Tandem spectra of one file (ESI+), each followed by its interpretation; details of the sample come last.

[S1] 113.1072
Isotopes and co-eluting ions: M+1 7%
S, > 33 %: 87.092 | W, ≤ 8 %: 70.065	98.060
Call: Composition C6H13N2+; not identified further. May be an in-source fragment. Confidence 1.00. tR 6.7 min. Collision energy 35.
Peak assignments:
- m/z 87.092 C4H11N2+ (loss of C2H2)
- m/z 70.065 C4H8N+ (loss of C2H5N)

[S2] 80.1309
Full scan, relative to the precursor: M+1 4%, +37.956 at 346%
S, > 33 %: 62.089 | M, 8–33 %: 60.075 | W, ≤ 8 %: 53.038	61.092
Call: Unknown. tR 6.7 min. Collision energy 35.

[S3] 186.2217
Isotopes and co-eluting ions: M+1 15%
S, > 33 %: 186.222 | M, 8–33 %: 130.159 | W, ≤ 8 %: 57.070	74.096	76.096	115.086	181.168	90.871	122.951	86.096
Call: Composition C12H28N+; not identified further. Likely class: Organonitrogen compounds. Confidence 1.00. tR 6.7 min. Collision energy 35.
Peak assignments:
- m/z 186.222 C12H28N+ (precursor)
- m/z 130.159 C8H20N+ (loss of C4H8)
- m/z 86.096 C5H12N+ (loss of C7H16)
- m/z 74.096 C4H12N+ (loss of C8H16)
- m/z 57.070 C4H9+ (loss of C8H19N)

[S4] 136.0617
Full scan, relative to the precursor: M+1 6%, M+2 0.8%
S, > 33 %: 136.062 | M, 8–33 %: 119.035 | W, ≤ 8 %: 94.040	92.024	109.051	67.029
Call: [M+H]+ of Adenine (C5H5N5); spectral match. Nc1ncnc2[nH]cnc12. tR 6.7 min. Collision energy 35.
Peak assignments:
- m/z 136.062 C5H6N5+ (precursor)
- m/z 119.035 C5H3N4+ (loss of NH3)
- m/z 109.051 C4H5N4+ (loss of HCN)
- m/z 94.040 C4H4N3+ (loss of CH2N2)
- m/z 92.024 C4H2N3+ (loss of CH4N2)
- m/z 67.029 C3H3N2+ (loss of C2H3N3)

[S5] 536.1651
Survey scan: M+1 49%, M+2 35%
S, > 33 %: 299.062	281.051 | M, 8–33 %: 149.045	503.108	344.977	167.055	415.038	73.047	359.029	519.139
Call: Not annotated. tR 6.7 min. Collision energy 35.

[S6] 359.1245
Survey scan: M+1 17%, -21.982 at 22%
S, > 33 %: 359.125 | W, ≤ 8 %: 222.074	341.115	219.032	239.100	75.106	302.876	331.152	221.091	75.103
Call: No annotation. tR 6.7 min. Collision energy 35.

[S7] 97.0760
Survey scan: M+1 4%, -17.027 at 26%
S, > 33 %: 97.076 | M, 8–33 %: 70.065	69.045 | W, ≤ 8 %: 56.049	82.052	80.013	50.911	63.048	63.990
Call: Composition C5H9N2+; not identified further. Confidence 1.00. tR 6.8 min. Collision energy 35.
Peak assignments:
- m/z 97.076 C5H9N2+ (precursor)
- m/z 70.065 C4H8N+ (loss of HCN)
- m/z 69.045 C3H5N2+ (loss of C2H4)
- m/z 56.049 C3H6N+ (loss of C2H3N)

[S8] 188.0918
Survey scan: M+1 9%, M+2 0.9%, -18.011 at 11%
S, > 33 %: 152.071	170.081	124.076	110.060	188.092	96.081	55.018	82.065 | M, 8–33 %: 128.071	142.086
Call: C8H14NO4+; most likely C8H13NO4 as [M+H]+. No structure assigned. Confidence 0.73. tR 6.8 min. Collision energy 35.
Structure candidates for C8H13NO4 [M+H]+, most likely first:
- N=C(CCCC(=O)O)CCC(=O)O (in silico): 0.11
- other: 0.89
Peak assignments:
- m/z 188.092 C8H14NO4+ (precursor)
- m/z 170.081 C8H12NO3+ (loss of H2O)
- m/z 152.071 C8H10NO2+ (loss of 2 H2O)
- m/z 142.086 C7H12NO2+ (loss of CH2O2)
- m/z 128.071 C6H10NO2+ (loss of C2H4O2)
- m/z 124.076 C7H10NO+ (loss of CH2O2 + H2O)
- m/z 110.060 C6H8NO+ (loss of C2H6O3)
- m/z 96.081 C6H10N+ (loss of C2H4O4)
- m/z 82.065 C5H8N+ (loss of C3H6O4)
- m/z 55.018 C3H3O+ (loss of C5H11NO3)

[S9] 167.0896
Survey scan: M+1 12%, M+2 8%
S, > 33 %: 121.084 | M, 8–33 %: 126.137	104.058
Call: No confident match or formula. tR 6.8 min. Collision energy 35.

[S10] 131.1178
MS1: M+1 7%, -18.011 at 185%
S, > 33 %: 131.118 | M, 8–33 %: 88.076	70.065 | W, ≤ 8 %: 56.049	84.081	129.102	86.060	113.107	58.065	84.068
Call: Level 3: C6H14N2O | [M+H]+ | 1-Piperazineethanol or isomer | OCCN1CCNCC1. tR 6.8 min. Collision energy 35.
Peak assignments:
- m/z 131.118 C6H15N2O+ (precursor)
- m/z 113.107 C6H13N2+ (loss of H2O)
- m/z 88.076 C4H10NO+ (loss of C2H5N)
- m/z 84.081 C5H10N+ (loss of CH5NO)
- m/z 70.065 C4H8N+ (loss of C2H7NO)
- m/z 58.065 C3H8N+ (loss of C3H7NO)
- m/z 56.049 C3H6N+ (loss of C3H9NO)

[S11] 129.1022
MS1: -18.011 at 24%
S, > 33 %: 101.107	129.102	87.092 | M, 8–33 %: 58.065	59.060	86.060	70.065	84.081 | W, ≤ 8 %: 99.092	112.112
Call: C6H13N2O+; most likely C6H12N2O as [M+H]+. No structure assigned. Confidence 0.98. tR 6.8 min. Collision energy 35.
Structure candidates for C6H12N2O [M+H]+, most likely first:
- 4-methylpiperazine-1-carbaldehyde, CN1CCN(C=O)CC1: 0.35
- 1-Acetylpiperazine, CC(=O)N1CCNCC1: 0.04
- other: 0.61
Peak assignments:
- m/z 129.102 C6H13N2O+ (precursor)
- m/z 101.107 C5H13N2+ (loss of CO)
- m/z 99.092 C5H11N2+ (loss of CH2O)
- m/z 87.092 C4H11N2+ (loss of C2H2O)
- m/z 86.060 C4H8NO+ (loss of C2H5N)
- m/z 84.081 C5H10N+ (loss of CH3NO)
- m/z 70.065 C4H8N+ (loss of C2H5NO)
- m/z 59.060 C2H7N2+ (loss of C4H6O)
- m/z 58.065 C3H8N+ (loss of C3H5NO)

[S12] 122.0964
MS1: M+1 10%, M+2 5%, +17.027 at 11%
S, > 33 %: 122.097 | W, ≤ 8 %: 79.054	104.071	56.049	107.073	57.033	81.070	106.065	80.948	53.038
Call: Composition C8H12N+; not identified further. Confidence 0.94. tR 6.8 min. Collision energy 35.
Peak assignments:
- m/z 122.097 C8H12N+ (precursor)
- m/z 107.073 C7H9N+•
- m/z 106.065 C7H8N+ (loss of CH4)
- m/z 81.070 C6H9+ (loss of C2H3N)
- m/z 79.054 C6H7+ (loss of C2H5N)
- m/z 56.049 C3H6N+ (loss of C5H6)
- m/z 53.038 C4H5+ (loss of C4H7N)

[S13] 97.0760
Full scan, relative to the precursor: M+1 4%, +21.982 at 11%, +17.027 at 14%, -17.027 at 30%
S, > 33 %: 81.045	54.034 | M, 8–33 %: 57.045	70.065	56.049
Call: Composition C5H9N2+; not identified further. Confidence 0.97. tR 6.8 min. Collision energy 35.
Peak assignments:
- m/z 81.045 C4H5N2+ (loss of CH4)
- m/z 70.065 C4H8N+ (loss of HCN)
- m/z 57.045 C2H5N2+ (loss of C3H4)
- m/z 56.049 C3H6N+ (loss of C2H3N)
- m/z 54.034 C3H4N+ (loss of C2H5N)

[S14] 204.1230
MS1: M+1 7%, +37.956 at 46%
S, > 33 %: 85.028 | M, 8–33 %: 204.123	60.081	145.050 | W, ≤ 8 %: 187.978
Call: Composition C9H18NO4+; not identified further. Confidence 1.00. tR 6.8 min. Collision energy 35.
Peak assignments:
- m/z 204.123 C9H18NO4+ (precursor)
- m/z 145.050 C6H9O4+ (loss of C3H9N)
- m/z 85.028 C4H5O2+ (loss of C5H13NO2)
- m/z 60.081 C3H10N+ (loss of C6H8O4)

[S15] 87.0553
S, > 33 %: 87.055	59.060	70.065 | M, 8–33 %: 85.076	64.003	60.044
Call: C3H7N2O+; most likely C3H6N2O as [M+H]+. No structure assigned. Confidence 0.91. tR 6.8 min. Collision energy 35.
Peak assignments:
- m/z 87.055 C3H7N2O+ (precursor)
- m/z 60.044 C2H6NO+ (loss of HCN)
- m/z 59.060 C2H7N2+ (loss of CO)

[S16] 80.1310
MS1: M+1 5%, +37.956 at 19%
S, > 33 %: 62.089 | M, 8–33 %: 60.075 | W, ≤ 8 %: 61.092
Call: Unassigned. tR 6.8 min. Collision energy 35.

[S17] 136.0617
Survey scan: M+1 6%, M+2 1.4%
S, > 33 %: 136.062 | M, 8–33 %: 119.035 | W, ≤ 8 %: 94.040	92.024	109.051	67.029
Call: Neutral formula C5H5N5 ([M+H]+); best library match Adenine, SMILES c1nc(N)c2nc[nH]c2n1. tR 6.8 min. Collision energy 35.
Peak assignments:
- m/z 136.062 C5H6N5+ (precursor)
- m/z 119.035 C5H3N4+ (loss of NH3)
- m/z 109.051 C4H5N4+ (loss of HCN)
- m/z 94.040 C4H4N3+ (loss of CH2N2)
- m/z 92.024 C4H2N3+ (loss of CH4N2)
- m/z 67.029 C3H3N2+ (loss of C2H3N3)

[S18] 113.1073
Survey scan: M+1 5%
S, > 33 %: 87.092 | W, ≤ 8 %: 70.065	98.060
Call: Composition C6H13N2+; not identified further. Confidence 1.00. tR 6.8 min. Collision energy 35.
Peak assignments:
- m/z 87.092 C4H11N2+ (loss of C2H2)
- m/z 70.065 C4H8N+ (loss of C2H5N)

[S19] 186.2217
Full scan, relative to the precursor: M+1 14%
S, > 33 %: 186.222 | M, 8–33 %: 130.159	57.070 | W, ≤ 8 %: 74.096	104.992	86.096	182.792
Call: Composition C12H28N+; not identified further. Confidence 1.00. tR 6.8 min. Collision energy 35.
Peak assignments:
- m/z 186.222 C12H28N+ (precursor)
- m/z 130.159 C8H20N+ (loss of C4H8)
- m/z 86.096 C5H12N+ (loss of C7H16)
- m/z 74.096 C4H12N+ (loss of C8H16)
- m/z 57.070 C4H9+ (loss of C8H19N)

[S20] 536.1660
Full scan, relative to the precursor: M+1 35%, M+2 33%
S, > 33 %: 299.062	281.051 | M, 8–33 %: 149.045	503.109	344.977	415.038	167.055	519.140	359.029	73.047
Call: Not annotated. tR 6.8 min. Collision energy 35.

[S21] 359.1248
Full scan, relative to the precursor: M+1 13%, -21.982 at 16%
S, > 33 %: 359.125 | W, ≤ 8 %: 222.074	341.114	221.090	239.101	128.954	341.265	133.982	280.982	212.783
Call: Not annotated. tR 6.8 min. Collision energy 35.

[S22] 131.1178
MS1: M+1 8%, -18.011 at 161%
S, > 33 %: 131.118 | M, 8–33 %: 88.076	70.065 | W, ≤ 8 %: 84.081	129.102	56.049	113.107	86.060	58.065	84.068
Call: [M+H]+ of C6H14N2O. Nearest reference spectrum 1-Piperazineethanol, OCCN1CCNCC1; the fit is partial, so an isomer is as likely. tR 6.8 min. Collision energy 35.
Peak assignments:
- m/z 131.118 C6H15N2O+ (precursor)
- m/z 113.107 C6H13N2+ (loss of H2O)
- m/z 88.076 C4H10NO+ (loss of C2H5N)
- m/z 84.081 C5H10N+ (loss of CH5NO)
- m/z 70.065 C4H8N+ (loss of C2H7NO)
- m/z 58.065 C3H8N+ (loss of C3H7NO)
- m/z 56.049 C3H6N+ (loss of C3H9NO)

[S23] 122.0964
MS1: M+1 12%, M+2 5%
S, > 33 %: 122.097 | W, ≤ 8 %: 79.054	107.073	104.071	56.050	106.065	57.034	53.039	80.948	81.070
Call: C8H12N+; most likely C8H11N as [M+H]+. No structure assigned. Likely class: Pyridines and derivatives. Confidence 0.96. tR 6.9 min. Collision energy 35.
Structure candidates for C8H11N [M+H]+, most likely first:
- 2,4,6-Trimethylpyridine, Cc1cc(C)nc(C)c1: 0.40
- 2,3,6-trimethylpyridine, Cc1ccc(C)c(C)n1: 0.06
- other: 0.54
Peak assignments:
- m/z 122.097 C8H12N+ (precursor)
- m/z 107.073 C7H9N+•
- m/z 106.065 C7H8N+ (loss of CH4)
- m/z 81.070 C6H9+ (loss of C2H3N)
- m/z 79.054 C6H7+ (loss of C2H5N)
- m/z 56.050 C3H6N+ (loss of C5H6)
- m/z 53.039 C4H5+ (loss of C4H7N)

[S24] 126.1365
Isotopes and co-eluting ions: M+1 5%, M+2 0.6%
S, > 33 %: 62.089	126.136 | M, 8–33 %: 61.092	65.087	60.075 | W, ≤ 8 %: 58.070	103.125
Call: Unassigned. tR 6.9 min. Collision energy 35.

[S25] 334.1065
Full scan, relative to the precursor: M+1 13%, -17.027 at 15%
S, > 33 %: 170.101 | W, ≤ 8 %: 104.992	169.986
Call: Unassigned. tR 6.9 min. Collision energy 35.

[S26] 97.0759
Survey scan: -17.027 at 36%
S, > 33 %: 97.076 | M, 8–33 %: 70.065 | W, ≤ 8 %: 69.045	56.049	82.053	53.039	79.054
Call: Composition C5H9N2+; not identified further. Confidence 1.00. tR 6.9 min. Collision energy 35.
Peak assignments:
- m/z 97.076 C5H9N2+ (precursor)
- m/z 70.065 C4H8N+ (loss of HCN)
- m/z 69.045 C3H5N2+ (loss of C2H4)
- m/z 56.049 C3H6N+ (loss of C2H3N)
- m/z 53.039 C4H5+ (loss of CH4N2)

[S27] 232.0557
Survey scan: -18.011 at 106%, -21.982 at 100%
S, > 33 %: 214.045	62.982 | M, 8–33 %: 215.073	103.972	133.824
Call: Not annotated. tR 6.9 min. Collision energy 35.

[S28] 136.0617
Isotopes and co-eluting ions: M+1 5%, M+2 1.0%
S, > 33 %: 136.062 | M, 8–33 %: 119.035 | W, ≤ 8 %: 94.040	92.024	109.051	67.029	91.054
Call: Neutral formula C5H5N5 ([M+H]+); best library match Adenine, SMILES Nc1ncnc2[nH]cnc12. tR 6.9 min. Collision energy 35.
Peak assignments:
- m/z 136.062 C5H6N5+ (precursor)
- m/z 119.035 C5H3N4+ (loss of NH3)
- m/z 109.051 C4H5N4+ (loss of HCN)
- m/z 94.040 C4H4N3+ (loss of CH2N2)
- m/z 92.024 C4H2N3+ (loss of CH4N2)
- m/z 67.029 C3H3N2+ (loss of C2H3N3)

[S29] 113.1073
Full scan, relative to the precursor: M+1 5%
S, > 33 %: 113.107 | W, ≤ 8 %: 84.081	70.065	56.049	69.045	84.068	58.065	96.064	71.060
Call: [M+H]+, C6H12N2, C1CN2CCN1CC2, 1,4-Diazabicyclo[2.2.2]octane [level 2]. tR 6.9 min. Collision energy 35.
Peak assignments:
- m/z 113.107 C6H13N2+ (precursor)
- m/z 84.081 C5H10N+ (loss of CH3N)
- m/z 70.065 C4H8N+ (loss of C2H5N)
- m/z 58.065 C3H8N+ (loss of C3H5N)
- m/z 56.049 C3H6N+ (loss of C3H7N)

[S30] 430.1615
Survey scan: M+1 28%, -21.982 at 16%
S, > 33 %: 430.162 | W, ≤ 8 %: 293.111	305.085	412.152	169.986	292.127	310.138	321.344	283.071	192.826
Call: No annotation. tR 6.9 min. Collision energy 35.

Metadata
Source: Homo sapiens
Acquired on: Thermo Orbitrap Fusion Lumos Tribrid
Clinical group: leukemia
Material: pre-infusion CD19 CAR-T cells
Method: HILIC positive mode
Run details: sample source: CAR-T cells; outcome: Short term responders
Project: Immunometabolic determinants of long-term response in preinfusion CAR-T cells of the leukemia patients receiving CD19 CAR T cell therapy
